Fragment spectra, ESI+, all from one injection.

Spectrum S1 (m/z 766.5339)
146.9811, 1.8 C2H5NaO4P+; 184.0724, 2.4; 561.4852, 2.8; 583.4663, 11.5; 707.4583, 14.5 C38H69NaO8P+ loss of C3H9N; 766.5321, 100.0 C41H78NNaO8P+ precursor
Result: C41H78NNaO8P+; most likely C41H78NO8P as [M+Na]+. No structure assigned. Eluted at 366 s.

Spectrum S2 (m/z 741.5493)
518.4824, 0.8; 554.4943, 0.8; 554.5079, 0.6; 558.4817, 15.5 C34H65NNaO3+; 678.4846, 0.6; 682.4744, 23.8 C36H70NNaO7P+ loss of C3H9N; 739.1320, 0.6; 741.5461, 100.0 C39H79N2NaO7P+ precursor
Result: C39H79N2NaO7P+; most likely C39H79N2O7P as [M+Na]+. No structure assigned. Eluted at 341 s.

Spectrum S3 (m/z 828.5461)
146.9808, 0.7; 184.0737, 1.0; 623.5005, 1.7; 645.4831, 15.9; 769.4766, 18.6 C43H71NaO8P+ loss of C3H9N; 810.6002, 0.7; 828.5494, 100.0 C46H80NNaO8P+ precursor
Result: C46H80NNaO8P+; most likely C46H80NO8P as [M+Na]+. No structure assigned. Eluted at 377 s.

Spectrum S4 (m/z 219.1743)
91.0548, 2.0; 98.9748, 2.2; 105.0702, 2.4; 115.0537, 2.8 C9H7+; 117.0693, 3.0 C9H9+; 119.0851, 10.3 C9H11+; 121.1007, 7.6 C9H13+ loss of C6H10O; 128.0615, 3.0; 129.0693, 3.0; 130.0769, 1.4; 131.0850, 3.8 C10H11+ loss of C5H12O; 133.1005, 11.4 C10H13+ loss of C5H10O; 135.1157, 1.8; 141.0692, 1.3; 143.0843, 2.1; 145.1001, 6.4 C11H13+ loss of C4H10O; 147.0791, 2.5; 147.1161, 3.1 C11H15+ loss of C4H8O; 155.0846, 2.4; 157.1001, 1.3; 159.0795, 1.4; 160.1232, 1.4; 161.0951, 1.7; 161.1315, 7.7 C12H17+ loss of C3H6O; 170.1077, 3.0; 173.0952, 3.6; 175.1470, 4.2 C13H19+ loss of C2H4O; 185.1315, 1.9; 187.1103, 4.5; 188.1186, 3.6; 203.1421, 62.9 C14H19O+ loss of CH4; 219.1736, 100.0 C15H23O+ precursor
Result: Ion formula C15H23O+; adduct and structure open. Eluted at 337 s.

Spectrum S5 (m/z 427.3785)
71.0869, 3.7; 81.0719, 3.3; 97.0989, 3.1; 121.0997, 8.2; 139.1107, 21.8 C9H15O+; 149.0959, 2.5; 185.1156, 100.0 C10H17O3+; 203.1261, 17.2 C10H19O4+; 297.2383, 13.3; 315.2510, 13.7 C18H35O4+; 324.3274, 2.8; 385.3311, 2.5; 427.3766, 50.0 C26H51O4+ precursor
Result: C26H51O4+; most likely C26H50O4 as [M+H]+. No structure assigned. Eluted at 340 s.
Chance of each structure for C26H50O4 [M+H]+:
- bis (2ethylhexyl) sebacate, CCCCC(CC)COC(=O)CCCCCCCCC(=O)OCC(CC)CCCC, p=0.22
- Dioctyl sebacate, CCCCCCCCOC(=O)CCCCCCCCC(=O)OCCCCCCCC, p=0.09
- none of these, p=0.69

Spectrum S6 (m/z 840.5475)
184.0725, 1.4; 657.4852, 3.2; 781.4764, 20.4 C44H71NaO8P+ loss of C3H9N; 822.5902, 6.3; 840.5498, 100.0 C47H80NNaO8P+ precursor
Result: C47H80NNaO8P+; most likely C47H80NO8P as [M+Na]+. No structure assigned. Eluted at 313 s.

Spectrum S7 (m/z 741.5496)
184.0708, 3.5; 558.4828, 18.5; 600.4930, 0.5; 682.4736, 23.4 C36H70NNaO7P+ loss of C3H9N; 741.5497, 100.0 C39H79N2NaO7P+ precursor
Result: C39H79N2NaO7P+; most likely C39H79N2O7P as [M+Na]+. No structure assigned. Eluted at 298 s.

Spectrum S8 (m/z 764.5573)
124.9992, 0.6; 184.0724, 23.5 C5H15NO4P+; 524.3080, 0.6; 575.4995, 0.6; 579.5309, 30.2 C37H71O4+; 623.4990, 10.5; 764.5530, 100.0 C44H79NO7P+ precursor
Result: Level 3: PC O-36:6 | C44H78NO7P | [M+H]+. Sum composition; the individual chains are not resolved. Eluted at 379 s.

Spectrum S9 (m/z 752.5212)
146.9807, 2.0 C2H5NaO4P+; 184.0721, 1.0; 547.4696, 3.1; 569.4509, 11.1; 693.4416, 13.6 C37H67NaO8P+ loss of C3H9N; 752.5167, 100.0 C40H76NNaO8P+ precursor
Result: C40H76NNaO8P+; most likely C40H76NO8P as [M+Na]+. No structure assigned. Eluted at 347 s.

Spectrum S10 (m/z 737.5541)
184.0708, 1.3; 514.4952, 0.9; 554.4875, 22.1 C35H65NNaO2+; 678.4778, 32.3 C37H70NNaO6P+ loss of C3H9N; 735.1643, 0.7; 737.5530, 100.0 C40H79N2NaO6P+ precursor
Result: C40H79N2NaO6P+; most likely C40H79N2O6P as [M+Na]+. No structure assigned. Eluted at 341 s.

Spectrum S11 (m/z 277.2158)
57.0718, 3.7; 123.0423, 2.4; 179.1050, 18.5 C11H15O2+ loss of C7H14; 235.1689, 100.0 C15H23O2+ loss of C3H6; 277.2162, 35.4 C18H29O2+ precursor
Result: C18H29O2+; most likely C18H28O2 as [M+H]+. No structure assigned. Eluted at 317 s.

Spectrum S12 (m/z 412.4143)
57.0720, 0.8; 100.1122, 0.8; 212.2363, 28.5 C14H30N+; 227.1994, 18.2 C14H27O2+; 230.2469, 9.1 C14H32NO+; 395.3784, 0.8; 412.4130, 100.0 C26H54NO2+ precursor
Result: C26H54NO2+; most likely C26H53NO2 as [M+H]+. No structure assigned. Eluted at 350 s.
Chance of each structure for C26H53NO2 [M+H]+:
- CCCCCCCCCCCCNCCOC(=O)CCCCCCCCCCC (in silico), p=0.14
- none of these, p=0.86

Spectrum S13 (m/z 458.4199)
57.0718, 0.5; 98.0966, 0.8 C6H12N+; 156.1382, 4.3 C9H18NO+; 174.1480, 11.6 C9H20NO2+; 325.3095, 16.7 C21H41O2+; 423.3807, 0.6; 440.4077, 1.0 C27H54NO3+ loss of H2O; 441.3926, 0.5; 458.4193, 100.0 C27H56NO4+ precursor
Result: Ion formula C27H56NO4+; adduct and structure open. Eluted at 308 s.

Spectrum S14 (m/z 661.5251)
124.9989, 1.8; 184.0723, 80.2 C5H15NO4P+; 643.2895, 12.9; 643.5148, 2.2; 661.5261, 100.0 C36H74N2O6P+ precursor
Result: Lipid: SM 31:1;O2 (C36H73N2O6P, [M+H]+). Only the total of carbons and double bonds is known. Eluted at 287 s.

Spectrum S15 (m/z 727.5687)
146.9813, 1.2; 184.0728, 0.7; 522.5232, 1.2; 544.5042, 15.4; 668.4963, 31.2 C36H72NNaO6P+ loss of C3H9N; 727.5698, 100.0 C39H81N2NaO6P+ precursor
Result: C39H81N2NaO6P+; most likely C39H81N2O6P as [M+Na]+. No structure assigned. Eluted at 374 s.

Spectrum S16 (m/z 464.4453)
74.0983, 3.7; 88.1096, 2.0; 149.0233, 6.0; 165.0892, 4.3; 171.1379, 3.3; 177.0932, 2.9; 252.2670, 7.0 C17H34N+; 264.2670, 100.0 C18H34N+; 282.2789, 18.8 C18H36NO+; 429.0915, 3.6; 429.3670, 23.8; 434.4322, 8.1 C29H56NO+ loss of CH2O; 446.3730, 2.7; 446.3895, 2.7; 446.4275, 5.0; 447.3441, 5.5; 464.4460, 84.9 C30H58NO2+ precursor
Result: Head-group and chain ions give ceramide: Cer 18:1;O2/12:0, C30H59NO3, [M+H-H2O]+. Eluted at 333 s.

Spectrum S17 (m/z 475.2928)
251.0448, 43.2 C12H12O4P+; 307.1078, 33.5 C16H20O4P+; 363.1699, 100.0 C20H28O4P+; 414.9541, 9.4; 415.8744, 2.9; 419.2326, 38.0 C24H36O4P+ loss of C4H8; 457.3939, 3.1; 457.4356, 6.1; 475.2937, 62.9 C28H44O4P+ precursor
Result: C28H44O4P+; most likely C28H43O4P as [M+H]+. No structure assigned. Eluted at 345 s.
Chance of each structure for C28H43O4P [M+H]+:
- bis(2,4-ditert-butylphenyl) hydrogen phosphate, CC(C)(C)c1ccc(OP(=O)(O)Oc2ccc(C(C)(C)C)cc2C(C)(C)C)c(C(C)(C)C)c1, p=0.40
- none of these, p=0.60

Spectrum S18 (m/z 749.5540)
146.9821, 0.8; 184.0718, 1.7; 566.4879, 18.8; 652.4604, 1.2; 689.2986, 0.7; 690.4788, 27.1 C38H70NNaO6P+ loss of C3H9N; 691.5477, 0.9; 711.5378, 2.5; 719.5187, 0.8; 720.0209, 0.8; 747.1484, 0.9; 749.5522, 100.0 C41H79N2NaO6P+ precursor
Result: C41H79N2NaO6P+; most likely C41H79N2O6P as [M+Na]+. No structure assigned. Eluted at 339 s.

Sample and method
Sample origin: Ovis aries
Sample metadata: treatment: gestational BPA; dose: medium; material: plasma
Dataset: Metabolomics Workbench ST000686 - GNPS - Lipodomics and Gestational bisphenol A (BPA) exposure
